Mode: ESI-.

{"spectrum_id": "S1", "precursor_mz": 439.1826, "charge_state": "1-", "mz": [59.0138, 71.0138, 73.0295, 85.0294, 89.0244, 101.0244, 113.0244, 119.0350, 161.0455, 179.0560, 281.1243], "intensity": [346, 287, 77, 86, 312, 267, 154, 129, 93, 27, 999], "label": ["C2H3O2-", "C3H3O2-", "C3H5O2-", "C4H5O2-", "C3H5O3-", "C4H5O3-", "C5H5O3-", "C4H7O4-", "C6H9O5-", "", "C11H21O8- (loss of C7H10O4)"]}
-> Composition C18H31O12-; not identified further. Energy setting: 27.5.

{"spectrum_id": "S2", "precursor_mz": 439.2494, "charge_state": "1-", "mz": [59.0137, 72.9853, 91.9221, 115.9204, 149.0245, 253.1241, 258.0891, 271.1340, 283.1346, 325.1803, 337.2158, 377.2491, 381.2083, 395.2597, 439.2497], "intensity": [28, 16, 15, 15, 23, 78, 28, 396, 72, 24, 34, 97, 36, 240, 999], "label": ["C2H3O2-", "", "", "", "C8H5O3-", "C17H17O2- (loss of C10H18O3)", "", "C17H19O3- (loss of C10H16O2)", "C18H19O3- (loss of C9H16O2)", "C21H25O3- (loss of C6H10O2)", "", "C26H33O2- (loss of CH2O3)", "C24H29O4- (loss of C3H6O)", "C26H35O3- (loss of CO2)", "C27H35O5- precursor"]}
-> C27H35O5-; most likely C27H36O5 as [M-H]-. No structure assigned. Energy setting: 27.5.
Ranked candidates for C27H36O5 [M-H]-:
CCCCCc1cc2c(c3c1C(=O)OC(C)(CC(C)=O)O3)C1C=C(C)CCC1C(C)(C)O2 0.10
CC1CC(O)C2=C3C(CC4C2(C)CCC(O)C4(C)C)Oc2ccc(C(=O)O)cc2CC31C 0.04
other 0.86

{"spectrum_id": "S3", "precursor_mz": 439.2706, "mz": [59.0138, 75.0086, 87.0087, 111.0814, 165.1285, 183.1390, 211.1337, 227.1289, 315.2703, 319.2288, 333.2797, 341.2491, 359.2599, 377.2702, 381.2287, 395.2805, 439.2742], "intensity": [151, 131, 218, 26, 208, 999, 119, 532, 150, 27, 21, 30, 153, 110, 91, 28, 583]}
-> Unassigned. Energy setting: 27.5.

{"spectrum_id": "S4", "precursor_mz": 439.2707, "charge_state": "1-", "mz": [59.0139, 61.9883, 71.0138, 73.0294, 75.0087, 85.0294, 89.0243, 95.0138, 98.8828, 101.0242, 113.0243, 161.0453, 273.2244, 277.2175, 291.2330, 301.2204, 319.2276, 331.2277, 349.2404, 421.1007], "intensity": [187, 81, 219, 76, 64, 74, 22, 25, 21, 32, 125, 29, 26, 999, 273, 20, 194, 84, 42, 124], "label": ["C2H3O2-", "", "C3H3O2-", "C3H5O2-", "C2H3O3-", "C4H5O2-", "", "", "", "", "C5H5O3-", "", "", "C18H29O2- (loss of C6H10O5)", "C19H31O2- (loss of C5H8O5)", "", "C20H31O3- (loss of C4H8O4)", "C21H31O3- (loss of C3H8O4)", "", ""]}
-> C24H39O7-; most likely C24H40O7 as [M-H]-. No structure assigned. Energy setting: 27.5.

{"spectrum_id": "S5", "precursor_mz": 439.2707, "charge_state": "1-", "mz": [59.0137, 61.9884, 67.9375, 71.0139, 73.0296, 95.9441, 101.0246, 113.0250, 251.8768, 270.0060, 277.2173, 290.8423, 291.2339, 303.7432, 319.2280, 331.2274], "intensity": [218, 75, 41, 99, 88, 41, 55, 60, 46, 46, 999, 49, 194, 53, 105, 61], "label": ["C2H3O2-", "", "", "C3H3O2-", "C3H5O2-", "", "C4H5O3-", "C5H5O3-", "", "", "C18H29O2- (loss of C6H10O5)", "", "C19H31O2- (loss of C5H8O5)", "", "C20H31O3- (loss of C4H8O4)", "C21H31O3- (loss of C3H8O4)"]}
-> C24H39O7-; most likely C24H40O7 as [M-H]-. No structure assigned. Energy setting: 27.5.

{"spectrum_id": "S6", "precursor_mz": 439.2856, "charge_state": "1-", "mz": [59.0137, 109.0660, 159.0451, 160.0529, 172.0531, 173.0611, 186.0688, 187.0981, 188.0842, 189.0920, 202.1003, 203.1080, 214.0997, 215.1081, 257.1548, 258.1628, 271.1703, 273.2221, 279.2340, 283.1714, 297.2451, 315.2532, 326.2255, 370.2151, 380.2729, 395.2955, 421.2751, 439.2869], "intensity": [79, 183, 23, 208, 30, 57, 34, 22, 248, 21, 135, 384, 28, 97, 210, 22, 85, 61, 69, 51, 29, 67, 838, 999, 21, 129, 175, 653], "label": ["C2H3O2-", "C7H9O-", "", "C10H8O2-•", "", "C11H9O2-", "", "", "C12H12O2-•", "", "C13H14O2-•", "C13H15O2-", "", "C14H15O2-", "C17H21O2- (loss of C11H18O2)", "", "C18H23O2- (loss of C10H16O2)", "C19H29O- (loss of C9H10O3)", "C18H31O2- (loss of C10H8O2)", "C19H23O2- (loss of C9H16O2)", "", "", "C22H30O2-•", "C23H30O4-•", "", "C27H39O2- (loss of CO2)", "C28H37O3- (loss of H2O)", "C28H39O4- precursor"]}
-> C28H39O4-; most likely C28H40O4 as [M-H]-. No structure assigned. Energy setting: 27.5.
Ranked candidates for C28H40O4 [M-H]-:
COc1cc(CC=C(C)CCC=C(C)C)c(C(=O)O)c(O)c1CC=C(C)CCC=C(C)C 0.15
CC(C)=CCCC(C)=CCC1(CC=C(C)C)C(=O)C(CC=C(C)C)=C(O)C(C(=O)O)=C1C 0.09
other 0.76

{"spectrum_id": "S7", "precursor_mz": 440.2446, "charge_state": "1-", "mz": [59.0136, 71.0501, 119.0499, 136.0768, 164.1083, 172.9477, 190.1237, 192.1385, 204.1387, 218.1182, 218.1559, 230.1182, 230.1549, 236.1277, 246.1508, 258.1873, 264.1606, 284.1654, 324.1971, 338.1770, 356.1853, 366.2061, 378.2448, 380.2263, 382.2011, 422.2342, 434.1442, 440.2442], "intensity": [22, 25, 95, 26, 26, 16, 28, 17, 122, 20, 119, 17, 17, 19, 19, 192, 31, 36, 28, 21, 18, 65, 29, 17, 92, 160, 19, 999], "label": ["C2H3O2-", "C4H7O-", "C8H7O-", "C8H10NO-", "C10H14NO-", "", "C12H16NO-", "", "C13H18NO-", "C13H16NO2-", "C14H20NO-", "C14H16NO2-", "C15H20NO-", "", "C15H20NO2- (loss of C11H14O3)", "C17H24NO- (loss of C9H10O4)", "C15H22NO3- (loss of C11H12O2)", "C18H22NO2- (loss of C8H12O3)", "C21H26NO2- (loss of C5H8O3)", "C21H24NO3- (loss of C5H10O2)", "", "", "C25H32NO2- (loss of CH2O3)", "", "C23H28NO4- (loss of C3H6O)", "C26H32NO4- (loss of H2O)", "", "C26H34NO5- precursor"]}
-> Composition C26H34NO5-; not identified further. Energy setting: 27.5.

{"spectrum_id": "S8", "precursor_mz": 440.2813, "charge_state": "1-", "mz": [52.9774, 72.0094, 91.0552, 147.0453, 164.0717, 268.7990, 415.0605, 440.2811], "intensity": [13, 22, 70, 205, 597, 15, 17, 999], "label": ["", "", "C7H7-", "C9H7O2-", "C9H10NO2-", "", "", "C27H38NO4- precursor"]}
-> C27H38NO4-; most likely C27H39NO4 as [M-H]-. No structure assigned. Class: Carboxylic acids and derivatives. Energy setting: 27.5.

{"spectrum_id": "S9", "precursor_mz": 441.1043, "charge_state": "1-", "mz": [71.0137, 115.0036, 119.0500, 163.0401, 325.0932], "intensity": [441, 999, 157, 339, 106], "label": ["C3H3O2-", "C4H3O4-", "C8H7O-", "C9H7O3-", "C15H17O8- (loss of C4H4O4)"]}
-> C19H21O12-; most likely C19H22O12 as [M-H]-. No structure assigned. Energy setting: 27.5.

{"spectrum_id": "S10", "precursor_mz": 441.1044, "charge_state": "1-", "mz": [59.0138, 61.9883, 72.9931, 83.0502, 111.0451, 115.0399, 127.0401, 129.0559, 135.0455, 137.0244, 145.0290, 155.0350, 161.0245, 171.0304, 179.0341, 189.0400, 199.0250, 217.0354], "intensity": [25, 339, 292, 333, 336, 185, 966, 111, 108, 67, 25, 480, 103, 25, 30, 27, 324, 999], "label": ["", "", "C2HO3-", "C5H7O-", "C6H7O2-", "C5H7O3-", "C6H7O3-", "C6H9O3-", "C8H7O2-", "C7H5O3-", "", "C7H7O4-", "C9H5O3-", "", "", "", "C8H7O6-", "C8H9O7-"]}
-> Composition C19H21O12-; not identified further. Energy setting: 27.5.

{"spectrum_id": "S11", "precursor_mz": 441.1406, "charge_state": "1-", "mz": [71.0139, 72.9930, 81.0346, 83.0501, 99.0448, 111.0451, 113.0243, 115.0400, 127.0401, 129.0554, 132.8818, 133.0300, 134.0375, 135.0452, 137.0244, 155.0352, 161.0244, 179.0349, 189.0422, 199.0249, 217.0356, 263.0936, 298.7658, 404.8758, 424.4817, 441.1410], "intensity": [15, 105, 18, 128, 17, 125, 14, 93, 348, 26, 17, 31, 35, 676, 32, 234, 680, 471, 16, 122, 419, 21, 14, 16, 18, 999], "label": ["", "C2HO3-", "", "C5H7O-", "", "C6H7O2-", "", "C5H7O3-", "C6H7O3-", "", "", "C8H5O2-", "", "C8H7O2-", "C7H5O3-", "C7H7O4-", "C9H5O3-", "C9H7O4-", "", "C8H7O6-", "C8H9O7-", "", "", "", "", "C20H25O11- precursor"]}
-> C20H25O11-; most likely C20H26O11 as [M-H]-. No structure assigned. Energy setting: 27.5.
Ranked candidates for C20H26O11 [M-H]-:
CC(CCOC1OC(COC(=O)C=Cc2ccc(O)c(O)c2)C(O)C(O)C1O)C(=O)O 0.04
Pubescenoside a, C=C(COC(=O)C=Cc1ccc(O)c(O)c1)C(O)COC1OC(CO)C(O)C(O)C1O 0.04
Pubescenoside b, C=C(CO)C(COC1OC(CO)C(O)C(O)C1O)OC(=O)C=Cc1ccc(O)c(O)c1 0.04
other 0.88

{"spectrum_id": "S12", "precursor_mz": 441.1415, "charge_state": "1-", "mz": [59.0138, 71.0136, 89.0245, 93.0339, 101.0243, 113.0245, 115.0403, 117.0346, 119.0346, 119.0503, 133.0659, 134.0374, 135.0451, 145.0295, 161.0244, 161.0609, 163.0404, 177.0557, 178.0270, 179.0347, 193.0504, 205.0508, 217.0351, 235.0608, 265.0721, 295.1053, 325.0942, 441.1396], "intensity": [201, 103, 129, 25, 88, 120, 27, 34, 69, 253, 35, 35, 94, 639, 158, 337, 664, 169, 57, 33, 105, 343, 34, 78, 190, 124, 89, 999], "label": ["C2H3O2-", "C3H3O2-", "C3H5O3-", "", "C4H5O3-", "C5H5O3-", "C5H7O3-", "C8H5O-", "C4H7O4-", "C8H7O-", "C9H9O-", "", "C8H7O2-", "C9H5O2-", "C9H5O3-", "C10H9O2-", "C9H7O3-", "C10H9O3-", "", "C9H7O4-", "C10H9O4-", "C11H9O4-", "C8H9O7-", "C12H11O5-", "C13H13O6- (loss of C7H12O5)", "", "C15H17O8- (loss of C5H8O3)", "C20H25O11- precursor"]}
-> C20H25O11-; most likely C20H26O11 as [M-H]-. No structure assigned. Energy setting: 27.5.

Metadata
Organism listed for the study: Coptis chinensis
MS platform: Q Exactive
Data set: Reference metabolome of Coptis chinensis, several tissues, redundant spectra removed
